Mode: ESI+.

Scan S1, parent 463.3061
67.0550 [401] C5H7+, 69.0707 [108] C5H9+
79.0549 [107] C6H7+, 81.0706 [539] C6H9+
83.0862 [120] C6H11+, 85.0654 [55] C5H9O+
93.0704 [370] C7H9+, 95.0860 [120] C7H11+
97.0653 [116] C6H9O+, 107.0860 [243] C8H11+
111.0809 [107] C7H11O+, 117.0702 [68] C9H9+
121.1015 [247] C9H13+, 131.0856 [61] C10H11+
133.1013 [98] C10H13+, 135.1169 [104] C10H15+
149.1327 [810] C11H17+, 159.1170 [263] C12H15+
177.1277 [167] C12H17O+, 195.1381 [246] C12H19O2+
287.0554 [417], 463.3055 [1000] C27H43O6+ (precursor)
-> Composition C27H43O6+; not identified further. Estimated probability 0.95. RT = 7.1 min

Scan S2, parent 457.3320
99.0811 [346] C6H11O+, 107.0860 [564] C8H11+
119.0859 [333] C9H11+, 133.1016 [313] C10H13+
147.1169 [609] C11H15+, 159.1170 [382] C12H15+
161.1325 [329] C12H17+, 173.1327 [507] C13H17+
185.1327 [280] C14H17+, 187.1483 [377] C14H19+
199.1486 [346] C15H19+, 201.1638 [463] C15H21+
203.1432 [429] C14H19O+, 213.1639 [287] C16H21+
281.1896 [385], 317.2113 [520] C20H29O3+
349.2530 [397], 385.2741 [942] C25H37O3+ loss of C4H8O
403.3006 [359] C29H39O+ loss of 3 H2O, 421.3112 [691] C29H41O2+ loss of 2 H2O
439.3200 [550], 457.3316 [1000] C29H45O4+ (precursor)
-> Composition C29H45O4+; not identified further. Estimated probability 0.99. RT = 5.4 min

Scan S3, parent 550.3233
73.0291 [273], 81.0705 [182] C6H9+
85.0290 [296] C4H5O2+, 93.0704 [117] C7H9+
95.0861 [303] C7H11+, 97.0290 [232] C5H5O2+
105.0704 [162] C8H9+, 107.0860 [278] C8H11+
109.1016 [312] C8H13+, 115.0394 [192] C5H7O3+
119.0859 [160] C9H11+, 121.1014 [149] C9H13+
127.0393 [159] C6H7O3+, 133.0497 [281] C5H9O4+
133.1014 [131] C10H13+, 135.1170 [116] C10H15+
145.0496 [266] C6H9O4+, 147.1170 [331] C11H15+
161.1326 [144] C12H17+, 163.1484 [94] C12H19+
175.1484 [90] C13H19+, 203.1797 [1000] C15H23+
-> Level 3: related to the [M+NH4]+ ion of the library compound, CC(O)C=CC1C(C)CC(OC2OC(COC3OCC(O)(CO)C3O)C(O)C(O)C2O)CC1(C)C, with +C2H2 (+26.0157 Da). Formula C26H44O11, [M+NH4]+. Treat the relationship as a lead only. RT = 5.5 min

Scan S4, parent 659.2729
59.9672 [19], 80.0518 [21]
138.0915 [52] C8H12NO+, 166.0867 [91] C9H12NO2+
204.0657 [259] C11H10NO3+, 243.1131 [75] C14H15N2O2+
285.1236 [1000] C16H17N2O3+, 301.1182 [45]
302.1262 [32], 303.1340 [731] C16H19N2O4+
325.1187 [147] C18H17N2O4+, 357.1454 [39]
641.2589 [39]
-> C35H39N4O9+; most likely C35H38N4O9 as [M+H]+. No structure assigned. Likely class: Tetrapyrroles and derivatives. Estimated probability 0.93. RT = 5.9 min.
Ranked candidates for C35H38N4O9 [M+H]+: COC(=O)C1C(=O)c2c([nH]c(Cc3[nH]c(C=O)c(C)c3CCO)c2C)C1c1[nH]c(C=C2NC(=O)C(C3CO3)=C2C)c(C)c1CCC(=O)O (in silico), p=20%; other, p=80%

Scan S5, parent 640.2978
86.0607 [277] C4H8NO+, 98.0971 [53] C6H12N+
111.0446 [63] C6H7O2+, 116.1076 [209] C6H14NO+
142.1227 [52] C8H16NO+, 143.1069 [42] C8H15O2+
163.0755 [49] C10H11O2+, 206.1176 [52] C12H16NO2+
208.1331 [76] C12H18NO2+, 214.1804 [179] C12H24NO2+
226.1439 [357] C12H20NO3+, 244.1544 [41] C12H22NO4+
352.1759 [271] C18H26NO6+, 370.1866 [249] C18H28NO7+
388.1971 [701] C18H30NO8+, 468.2592 [42]
486.2708 [93] C24H40NO9+, 524.2139 [111] C25H34NO11+
542.1404 [58], 542.2238 [1000] C25H36NO12+ loss of C6H10O
622.2874 [61] C31H44NO12+ loss of H2O, 640.3002 [98] C31H46NO13+ (precursor)
-> Ion formula probably C31H46NO13+. Estimated probability 0.51. RT = 5.9 min

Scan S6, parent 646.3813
64.9496 [41], 82.9217 [51]
85.0290 [260] C4H5O2+, 127.0395 [89] C6H7O3+
132.9204 [48], 145.0496 [448] C6H9O4+
162.1259 [57], 163.0601 [295] C6H11O5+
175.1481 [203] C13H19+, 269.2270 [482] C20H29+
287.2372 [1000] C20H31O+, 325.1127 [182]
334.2011 [109], 334.2448 [130]
-> C32H56NO12+; most likely C32H52O12 as [M+NH4]+. No structure assigned. Likely class: Prenol lipids. Estimated probability 0.96. RT = 5.9 min

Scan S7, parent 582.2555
131.0492 [28], 137.0599 [291] C8H9O2+
151.0755 [211] C9H11O2+, 161.0597 [47] C10H9O2+
163.0755 [933] C10H11O2+, 171.0806 [394] C12H11O+
175.0755 [397] C11H11O2+, 177.0910 [201] C11H13O2+
189.0912 [168] C12H13O2+, 203.1068 [462] C13H15O2+
219.1022 [29], 237.1122 [61] C13H17O4+
249.1130 [45] C14H17O4+, 253.1217 [29]
263.1281 [946] C15H19O4+, 281.1176 [105] C18H17O3+
285.1122 [149] C17H17O4+, 299.1268 [30]
313.1436 [454] C19H21O4+, 325.1437 [65] C20H21O4+
373.1648 [1000] C21H25O6+, 385.1642 [84]
-> C28H40NO12+; most likely C28H36O12 as [M+NH4]+. No structure assigned. Estimated probability 0.98. RT = 5.6 min.
Ranked candidates for C28H36O12 [M+NH4]+: COc1cc(C2Oc3c(OC)cc(CCCOC(C)=O)cc3C2COC2OC(CO)C(O)C(O)C2O)ccc1O, p=15%; other, p=85%

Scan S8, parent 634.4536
57.0707 [75] C4H9+, 71.0862 [194] C5H11+
85.1018 [187] C6H13+, 87.0448 [115] C4H7O2+
89.0603 [1000] C4H9O2+, 106.0849 [63]
121.0657 [69] C8H9O+, 133.0861 [689] C6H13O3+
163.0408 [63], 165.0915 [88] C10H13O2+
177.1125 [248] C8H17O4+, 205.0038 [66]
209.1175 [74] C12H17O3+, 247.2064 [264] C17H27O+
291.2327 [434] C19H31O2+, 296.2143 [67]
335.2588 [106] C21H35O3+, 488.3929 [86]
617.4267 [108] C33H61O10+ loss of NH3
-> Composition C33H64NO10+; not identified further. Estimated probability 1.00. RT = 6.6 min

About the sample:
Species: Oenothera biennis
Mass spectrometer: Orbitrap Fusion
Sample: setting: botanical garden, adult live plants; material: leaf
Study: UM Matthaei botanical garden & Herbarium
Keywords: Plant peptides
